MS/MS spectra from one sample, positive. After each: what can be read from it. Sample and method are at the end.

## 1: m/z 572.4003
58.0536:12 59.0495:712[C3H7O+] 76.9561:15 103.0754:139[C5H11O2+] 117.0907:66[C6H13O2+] 131.0702:999[C6H11O3+] 132.0733:18 161.1145:15 175.1328:22 189.1117:27 341.0425:16 382.9090:15 454.8529:16 499.0662:16
Assignment: C27H58NO11+; most likely C27H54O11 as [M+NH4]+. No structure assigned. Retention 5.0 min.
Possible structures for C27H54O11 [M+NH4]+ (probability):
  10% CC(O)COC(C)COC(C)COC(C)COC(C)COC(C)COC(C)COC(C)COC(C)C(=O)O (in silico)
  8% CC(O)COC(C)COC(C)COC(C)C(=O)OC(C)COC(C)COC(C)COC(C)COC(C)CO
  7% CC(O)COC(C)COC(C)COC(C)COC(C)COC(C)COC(C)COC(C)COCCC(=O)O
  75% not listed

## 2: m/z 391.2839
67.0545:62[C5H7+] 81.0700:162[C6H9+] 93.0698:81[C7H9+] 95.0854:122[C7H11+] 105.0698:203[C8H9+] 107.0855:105[C8H11+] 109.1010:83[C8H13+] 119.0854:92[C9H11+] 121.1011:99[C9H13+] 131.0854:118[C10H11+] 133.1011:197[C10H13+] 135.1166:108[C10H15+] 145.1011:165[C11H13+] 147.1167:164[C11H15+] 149.1324:64[C11H17+] 157.1009:55[C12H13+] 159.1168:525[C12H15+] 161.1324:172[C12H17+] 171.1166:49[C13H15+] 173.1323:146[C13H17+] 175.1480:65[C13H19+] 185.1322:74[C14H17+] 187.1482:56[C14H19+] 195.1377:53[C12H19O2+] 199.1478:134[C15H19+] 207.1380:50[C13H19O2+] 213.1635:106[C16H21+] 227.1791:55[C17H23+] 247.1690:53[C16H23O2+] 319.2414:102[C24H31+ (H8O4 lost)] 337.2521:276[C24H33O+ (3 H2O lost)] 355.2629:999[C24H35O2+ (2 H2O lost)] 356.2663:162 373.2735:357[C24H37O3+ (H2O lost)] 374.2775:70 391.2843:119[C24H39O4+ (precursor)]
Assignment: C24H39O4+; most likely C24H38O4 as [M+H]+. No structure assigned. Class: Steroids and steroid derivatives. Retention 4.7 min.
Possible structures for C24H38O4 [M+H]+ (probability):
  9% CC(CCC(=O)O)C1CCC2C3CC(=O)C4CC(O)CCC4(C)C3CCC12C
  5% 3beta,7beta-Dihydroxychol-5-en-24-oic Acid, CC(CCC(=O)O)C1CCC2C3C(O)C=C4CC(O)CCC4(C)C3CCC12C
  86% not listed

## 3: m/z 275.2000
55.0547:36[C4H7+] 67.0546:76[C5H7+] 69.0705:50[C5H9+] 79.0225:37 79.0545:63[C6H7+] 81.0703:195[C6H9+] 91.0546:244[C7H7+] 92.8680:53 93.0701:80[C7H9+] 95.0858:80[C7H11+] 105.0701:238[C8H9+] 107.0861:66[C8H11+] 117.0704:81[C9H9+] 119.0858:280[C9H11+] 121.1014:162[C9H13+] 123.0805:46[C8H11O+] 131.0859:86[C10H11+] 133.1012:386[C10H13+] 135.0805:48[C9H11O+] 137.0970:37[C9H13O+] 145.1016:189[C11H13+] 147.1174:170[C11H15+] 149.0966:73[C10H13O+] 159.1178:90 161.1334:158 173.1334:72 182.1801:41 257.1900:76[C18H25O+ (H2O lost)] 264.8903:45 275.2003:999[C18H27O2+ (precursor)]
Assignment: Ion formula C18H27O2+; adduct and structure open. Class: Fatty Acyls. Retention 4.8 min.

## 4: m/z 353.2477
81.0705:84[C6H9+] 95.0861:106[C7H11+] 105.0703:31[C8H9+] 107.0862:71[C8H11+] 109.1012:44[C8H13+] 119.0859:83[C9H11+] 121.1016:36[C9H13+] 123.0812:70[C8H11O+] 125.0965:36[C8H13O+] 131.0862:65[C10H11+] 133.1014:54[C10H13+] 143.0858:29[C11H11+] 145.1013:112[C11H13+] 147.1172:36[C11H15+] 157.1009:146[C12H13+] 159.1167:118[C12H15+] 161.1338:32 163.1124:30[C11H15O+] 169.1017:34[C13H13+] 171.1179:31 173.1338:80 175.1124:32[C12H15O+] 177.1286:23 183.1174:56[C14H15+] 185.1335:64 197.1336:98 199.1490:29 201.1274:25[C14H17O+] 211.1498:110 223.1492:61 225.1642:33[C17H21+] 241.1596:60 317.2284:75 335.2368:356[C24H31O+ (H2O lost)] 336.2423:35 353.2491:999[C24H33O2+ (precursor)]
Assignment: Ion formula C24H33O2+; adduct and structure open. Class: Steroids and steroid derivatives. Retention 4.9 min.

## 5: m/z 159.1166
67.0546:30[C5H7+ (C7H8 lost)] 79.0543:10[C6H7+ (C6H8 lost)] 81.0699:11[C6H9+ (C6H6 lost)] 91.0541:23[C7H7+ (C5H8 lost)] 93.0698:8[C7H9+ (C5H6 lost)] 102.0912:13 105.0699:57[C8H9+ (C4H6 lost)] 115.0539:6 117.0698:127[C9H9+ (C3H6 lost)] 117.9592:7 118.0723:8 119.0854:36[C9H11+ (C3H4 lost)] 128.0617:6 129.0696:29[C10H9+ (C2H6 lost)] 130.0779:18 131.0854:185[C10H11+ (C2H4 lost)] 132.0888:13 143.0853:9[C11H11+ (CH4 lost)] 144.0933:119[C11H12+•] 145.0968:5 157.1011:19 159.1168:999[C12H15+ (precursor)]
Assignment: Ion formula C12H15+; adduct and structure open. Co-elutes with scan 2, which gives this ion as a fragment: possibly formed in the source. Retention 4.7 min.

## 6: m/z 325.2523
69.0701:56[C5H9+] 81.0700:84[C6H9+] 95.0856:98[C7H11+] 109.1012:67[C8H13+] 119.0853:68[C9H11+] 135.1168:64[C10H15+] 145.1008:43[C11H13+] 147.1171:240[C11H15+] 150.0687:40 157.1010:78[C12H13+] 159.1173:83[C12H15+] 161.1326:94[C12H17+] 169.1015:51[C13H13+] 177.1276:52[C12H17O+] 178.7813:43 185.1336:41 211.1479:78[C16H19+] 225.1638:49[C17H21+] 267.2104:47[C20H27+ (C3H6O lost)] 307.2422:316[C23H31+ (H2O lost)] 320.2400:45 325.2519:999[C23H33O+ (precursor)]
Assignment: Ion formula C23H33O+; adduct and structure open. Class: Steroids and steroid derivatives. Retention 4.9 min.
Possible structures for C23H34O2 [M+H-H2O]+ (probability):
  16% CC12CCC(O)CC1=CCC1C2CCC2(C)C1CC1CCCC(=O)C12
  15% CC(CC=O)C1CCC2C3=CC=C4CC(O)CCC4(C)C3CCC21C
  6% CC(C=O)C1CCC2C3=CC=C4CC(O)CC(C)C4(C)C3CCC21C
  6% C=CC(C)C1C(=O)CC2C3CC=C4CC(O)CCC4(C)C3CCC21C
  5% CC(C=O)=CC1CCC2C3CC=C4CC(O)CCC4(C)C3CCC12C
  52% not listed

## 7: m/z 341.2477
55.0547:45[C4H7+] 60.9433:48 78.9041:49 80.9330:50 81.0696:61[C6H9+] 85.0651:73[C5H9O+] 93.0700:70[C7H9+] 105.0698:89[C8H9+] 107.0853:125[C8H11+] 119.0859:61[C9H11+] 121.1011:80[C9H13+] 133.1018:89[C10H13+] 135.1173:81[C10H15+] 145.1015:114[C11H13+] 147.1168:131[C11H15+] 149.1317:68[C11H17+] 157.1004:62[C12H13+] 159.1172:118[C12H15+] 161.1322:56[C12H17+] 171.1177:68[C13H15+] 173.1316:82[C13H17+] 185.1327:130[C14H17+] 199.1476:86[C15H19+] 213.1646:116[C16H21+] 253.0146:65 286.7944:68 301.0166:131 305.2242:79 323.2363:76[C23H31O+ (H2O lost)] 341.2478:999[C23H33O2+ (precursor)]
Assignment: Ion formula C23H33O2+; adduct and structure open. Retention 4.8 min.
Possible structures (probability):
  10% Nor-3k, 7a-COOH, CC(CC(=O)O)C1CCC2C3C(O)CC4CC(=O)CCC4(C)C3CCC12C as [M+H-2H2O]+
  5% CC(CCC(=O)O)C1CCC2C3CCC4CC(O)CCC4(C)C3CC3OC312 as [M+H-2H2O]+
  4% CC12CCC(O)CC1CCC1C2CC(=O)C2(C)C(CCCC(=O)O)CCC12 as [M+H-2H2O]+
  3% CC12CCC(O)CC1=CCC1C2CCC2(C)C(c3ccoc3)CCC12 as [M+H]+
  78% not listed

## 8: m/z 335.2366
81.0701:37[C6H9+] 91.0539:20[C7H7+] 93.0701:34[C7H9+] 95.0856:83[C7H11+] 96.0586:20 105.0698:40[C8H9+] 107.0854:33[C8H11+] 119.0856:24[C9H11+] 123.0804:33[C8H11O+] 131.0855:19[C10H11+] 133.1012:35[C10H13+] 135.1175:25[C10H15+] 145.1015:88[C11H13+] 155.0860:20[C12H11+] 157.1010:33[C12H13+] 159.1169:104[C12H15+] 166.1014:22 169.1007:32[C13H13+] 171.1175:25[C13H15+] 173.1323:26[C13H17+] 183.1165:29[C14H15+] 207.1189:24 209.1331:26[C16H17+] 211.1482:69[C16H19+] 221.1334:42 223.1487:45[C17H19+] 225.1640:22[C17H21+] 235.1485:25[C18H19+] 237.1658:37 241.1592:34[C17H21O+ (C7H10 lost)] 253.1586:22[C18H21O+ (C6H10 lost)] 261.1633:23[C20H21+ (C4H10O lost)] 277.1968:28 317.2264:176[C24H29+ (H2O lost)] 328.8988:24 335.2373:999[C24H31O+ (precursor)]
Assignment: Ion formula C24H31O+; adduct and structure open. May be an in-source fragment. Retention 4.9 min.

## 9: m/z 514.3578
59.0495:894[C3H7O+] 60.0531:19 103.0750:117[C5H11O2+] 117.0910:73[C6H13O2+] 127.0443:16 131.0702:999[C6H11O3+] 189.1120:63[C9H17O4+]
Assignment: C24H52NO10+; most likely C24H48O10 as [M+NH4]+. No structure assigned. Retention 4.6 min.
Possible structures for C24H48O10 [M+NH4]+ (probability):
  16% CC(O)COC(C)COC(C)COC(C)COC(C)COC(C)COC(C)COC(C)C(=O)O (in silico)
  8% CC(O)COC(C)COC(C)COC(C)C(=O)OC(C)COC(C)COC(C)COC(C)CO
  4% CC(O)COC(C)COC(C)COC(C)COC(C)COC(C)COC(C)COCCC(=O)O
  72% not listed

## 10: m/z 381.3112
57.0705:26 59.0196:29 69.0704:122[C5H9+] 72.0810:375[C4H10N+] 83.0855:27 84.0630:25 105.0697:28 135.0809:27 151.0756:115[C9H11O2+] 163.0754:135[C10H11O2+] 175.1115:38 177.0924:37 185.9192:30 247.2064:46[C17H27O+] 257.1907:42 275.2000:100 280.6992:32 292.2263:228[C18H30NO2+ (C4H11NO lost)] 346.2730:309[C22H36NO2+ (H2O + NH3 lost)] 347.2765:36 363.3008:999[C22H39N2O2+ (H2O lost)] 364.3048:133 381.3115:241[C22H41N2O3+ (precursor)]
Assignment: C22H41N2O3+; most likely C22H40N2O3 as [M+H]+. No structure assigned. Retention 4.9 min.

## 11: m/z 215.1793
55.0548:12[C4H7+] 67.0546:14[C5H7+] 67.0754:7 68.0470:8 69.0703:7 79.0543:20[C6H7+] 81.0700:64[C6H9+] 83.0857:43[C6H11+] 91.0541:36[C7H7+] 93.0699:43[C7H9+] 95.0855:83[C7H11+] 105.0699:126[C8H9+] 107.0854:114[C8H11+] 109.1011:19[C8H13+] 117.0695:16[C9H9+ (C7H14 lost)] 119.0855:167[C9H11+ (C7H12 lost)] 121.1012:135[C9H13+ (C7H10 lost)] 131.0853:51[C10H11+ (C6H12 lost)] 132.9550:49 133.1010:229[C10H13+ (C6H10 lost)] 133.9272:36 135.1168:53[C10H15+ (C6H8 lost)] 145.1010:112[C11H13+ (C5H10 lost)] 147.1167:59[C11H15+ (C5H8 lost)] 150.9656:129 151.9375:84 157.0258:33 159.1165:157[C12H15+ (C4H8 lost)] 173.1324:64[C13H17+ (C3H6 lost)] 187.1481:46[C14H19+ (C2H4 lost)] 215.1794:999[C16H23+ (precursor)]
Assignment: Ion formula C16H23+; adduct and structure open. Retention 5.1 min.

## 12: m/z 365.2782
126.0525:631[C4H9NNaO2+] 240.2319:353[C15H30NO+] 262.2134:495[C15H29NNaO+] 263.2177:34 307.2712:640[C17H36N2NaO+ (C2H2O2 lost)] 307.3043:38 308.2737:89 361.1678:21 365.2768:999[C19H38N2NaO3+ (precursor)]
Assignment: [M+Na]+ of C19H38N2O3: Lauramidopropyl betaine, CCCCCCCCCCCC(=O)NCCC[N+](C)(C)CC(=O)[O-], or an isomer much like it. Class: Carboxylic acids and derivatives. Retention 4.9 min.
Possible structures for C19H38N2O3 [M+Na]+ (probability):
  94% Lauramidopropyl betaine, CCCCCCCCCCCC(=O)NCCC[N+](C)(C)CC(=O)[O-]
  6% not listed

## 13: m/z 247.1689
55.0547:108[C4H7+] 81.0701:161[C6H9+] 83.0492:56[C5H7O+] 91.0541:42[C7H7+] 93.0697:81[C7H9+] 95.0856:157[C7H11+] 99.0441:72[C5H7O2+] 101.0598:113[C5H9O2+] 105.0698:402[C8H9+] 107.0856:125[C8H11+] 109.1009:47[C8H13+] 119.0854:365[C9H11+] 121.1013:74[C9H13+] 131.0856:76[C10H11+] 133.1009:208[C10H13+] 145.1011:166[C11H13+] 146.1086:45 147.1167:362[C11H15+] 155.0855:22 157.1011:36[C12H13+ (C4H10O2 lost)] 159.1166:110[C12H15+ (C4H8O2 lost)] 169.1006:152[C13H13+ (C3H10O2 lost)] 173.0960:58[C12H13O+ (C4H10O lost)] 173.1322:57[C13H17+ (C3H6O2 lost)] 183.1166:50[C14H15+ (C2H8O2 lost)] 185.1326:88[C14H17+ (C2H6O2 lost)] 187.1117:20[C13H15O+ (C3H8O lost)] 187.1480:457[C14H19+ (C2H4O2 lost)] 188.1513:41 191.1061:47[C12H15O2+ (C4H8 lost)] 196.1247:21 201.1630:55[C15H21+ (CH2O2 lost)] 211.1480:293[C16H19+ (2 H2O lost)] 212.1512:40 229.1585:168[C16H21O+ (H2O lost)] 247.1689:999[C16H23O2+ (precursor)]
Assignment: Ion formula C16H23O2+; adduct and structure open. Retention 5.1 min.

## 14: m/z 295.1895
67.0546:22 69.0701:26 79.0973:12 81.0699:32 83.0857:60[C6H11+] 93.0702:23 95.0856:31 107.0858:22 109.1014:16 119.0849:20 121.1016:17 122.1471:19 123.0439:999[C7H7O2+] 124.0476:25 135.1169:20 137.0598:24 144.1023:15 149.0600:63[C9H9O2+] 163.0752:115[C10H11O2+] 177.0905:20 185.1332:32 199.1476:17 249.1851:25 277.1799:365[C17H25O3+ (H2O lost)] 277.2124:32 278.1835:62
Assignment: C17H27O4+; most likely C17H26O4 as [M+H]+. No structure assigned. Retention 5.1 min.
Possible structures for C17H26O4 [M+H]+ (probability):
  20% O=C(O)CCCCCCCCCCc1cc(O)cc(O)c1 (in silico)
  4% 11-(3,4-dihydroxyphenyl)undecanoic acid, O=C(O)CCCCCCCCCCc1ccc(O)c(O)c1
  76% not listed

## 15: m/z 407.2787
81.0701:270[C6H9+] 93.0698:368[C7H9+] 95.0855:484[C7H11+] 105.0695:164[C8H9+] 107.0855:279[C8H11+] 109.1010:229[C8H13+] 119.0855:83[C9H11+] 121.1012:135[C9H13+] 131.0857:72[C10H11+] 133.1008:75[C10H13+] 135.1167:215[C10H15+] 139.0751:157[C8H11O2+] 145.1010:86[C11H13+] 147.1170:174[C11H15+] 149.1324:165[C11H17+] 157.1015:59[C12H13+] 159.1170:207[C12H15+] 161.1324:147[C12H17+] 173.1328:68[C13H17+] 175.1476:139[C13H19+] 185.1324:85[C14H17+] 195.1381:64[C12H19O2+] 197.1322:72[C15H17+] 199.1481:124[C15H19+] 201.1637:136[C15H21+] 213.1635:145[C16H21+] 217.1599:64 235.1696:79[C15H23O2+] 307.2410:174[C23H31+] 325.2521:181[C23H33O+ (CH6O4 lost)] 335.2363:425[C24H31O+ (H8O4 lost)] 343.2634:334[C23H35O2+ (CH2O2 + H2O lost)] 353.2472:999[C24H33O2+ (3 H2O lost)] 354.2519:87 371.2580:226[C24H35O3+ (2 H2O lost)] 407.2789:446[C24H39O5+ (precursor)]
Assignment: C24H39O5+; most likely C24H38O5 as [M+H]+. No structure assigned. Class: Steroids and steroid derivatives. Retention 5.0 min.
Possible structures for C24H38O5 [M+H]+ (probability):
  14% CC(CCC(=O)O)C1CCC2C3C(=O)C(O)C4CC(O)CCC4(C)C3CCC12C
  6% 3alpha,12beta-Dihydroxy-11-oxo-5beta-cholan-24-oic Acid, CC(CCC(=O)O)C1CCC2C3CCC4CC(O)CCC4(C)C3C(=O)C(O)C12C
  4% 7-Ketodeoxycholic acid, CC(CCC(=O)O)C1CCC2C3C(=O)CC4CC(O)CCC4(C)C3CC(O)C12C
  4% CC(CCC(=O)O)C1CCC2C3CCC4CC(O)CCC4(C)C3CC(=O)OC12C
  72% not listed

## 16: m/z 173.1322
67.0545:21[C5H7+] 79.0543:7 81.0701:30[C6H9+ (C7H8 lost)] 82.9285:7 90.9031:15 91.0542:28[C7H7+ (C6H10 lost)] 93.0698:20[C7H9+ (C6H8 lost)] 95.0858:6 105.0700:44[C8H9+ (C5H8 lost)] 107.0852:5 117.0700:73[C9H9+ (C4H8 lost)] 119.0858:35[C9H11+ (C4H6 lost)] 122.0190:7 123.9547:41 129.0703:7 131.0855:267[C10H11+ (C3H6 lost)] 131.9299:9 132.0896:17 132.9554:27 133.1010:5 143.0858:24[C11H11+ (C2H6 lost)] 144.0928:22 145.1011:210[C11H13+ (C2H4 lost)] 146.1043:15 149.9406:37 150.0137:7 150.9656:104 158.1092:117[C12H14+•] 168.9756:7 171.1171:8 173.1324:999[C13H17+ (precursor)]
Assignment: Ion formula C13H17+; adduct and structure open. Retention 4.7 min.
Possible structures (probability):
  19% 1,1,6-Trimethyl-1,2-dihydronaphthalene, Cc1ccc2c(c1)C=CCC2(C)C as [M+H]+
  9% 4,6,7-trimethyl-1,2,3,4-tetrahydronaphthalen-1-ol, Cc1cc2c(cc1C)C(O)CCC2C as [M+H-H2O]+
  5% 2,2,4,7-tetramethyl-1,3-dihydroinden-1-ol, Cc1ccc(C)c2c1CC(C)(C)C2O as [M+H-H2O]+
  67% not listed

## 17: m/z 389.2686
67.0545:41[C5H7+] 81.0701:106[C6H9+] 93.0699:67[C7H9+] 95.0854:154[C7H11+] 105.0698:62[C8H9+] 107.0853:112[C8H11+] 109.1012:49[C8H13+] 119.0853:52[C9H11+] 121.0646:55[C8H9O+] 121.1012:111[C9H13+] 123.0802:51[C8H11O+] 131.0856:46[C10H11+] 133.1010:93[C10H13+] 135.1166:153[C10H15+] 143.0857:37[C11H11+] 145.1011:74[C11H13+] 147.1165:118[C11H15+] 157.1015:117[C12H13+] 159.1168:137[C12H15+] 161.0957:55[C11H13O+] 161.1321:48[C12H17+] 163.1118:54[C11H15O+] 171.1169:44[C13H15+] 173.1327:79[C13H17+] 175.1118:209[C12H15O+] 177.1274:133[C12H17O+] 189.1271:42[C13H17O+] 195.1381:79[C12H19O2+] 197.1323:54[C15H17+] 207.1372:43[C13H19O2+] 211.1481:45[C16H19+] 335.2372:182[C24H31O+ (3 H2O lost)] 353.2480:282[C24H33O2+ (2 H2O lost)] 371.2577:552[C24H35O3+ (H2O lost)] 372.2618:104 389.2684:999[C24H37O4+ (precursor)]
Assignment: Ion formula C24H37O4+; adduct and structure open. Class: Steroids and steroid derivatives. Retention 4.9 min.

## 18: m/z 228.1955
66.9906:93 67.0545:398[C5H7+] 69.0703:119[C5H9+] 81.0700:591[C6H9+] 83.0856:213[C6H11+] 85.0644:112[C5H9O+] 91.0543:117[C7H7+] 93.0696:157[C7H9+] 95.0857:999[C7H11+] 97.1013:215[C7H13+] 105.0697:513[C8H9+] 109.1010:576[C8H13+] 119.0854:533[C9H11+] 121.1009:158[C9H13+] 125.0421:105 131.0854:542 133.1011:635[C10H13+ (C3H13NO2 lost)] 143.0847:353 145.1008:738 147.1166:239[C11H15+ (C2H11NO2 lost)] 149.1324:129[C11H17+ (C2H9NO2 lost)] 157.1012:449 159.1169:496 169.1007:254 171.1165:755 171.1929:119 172.1199:246 173.1320:172 175.1480:448[C13H19+ (2 H2O + NH3 lost)] 183.1168:151 185.1327:750 197.1101:146 209.1306:112 210.1858:215[C13H24NO+ (H2O lost)] 211.1487:490
Assignment: Ion formula C13H26NO2+; adduct and structure open. Retention 4.7 min.

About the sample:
Organism or sample type: Rattus
Instrument: Q Exactive
Preparation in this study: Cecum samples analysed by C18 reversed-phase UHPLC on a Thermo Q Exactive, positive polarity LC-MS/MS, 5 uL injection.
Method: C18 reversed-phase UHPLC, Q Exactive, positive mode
Material: cecum
Data set: SEED - Rat Cecum
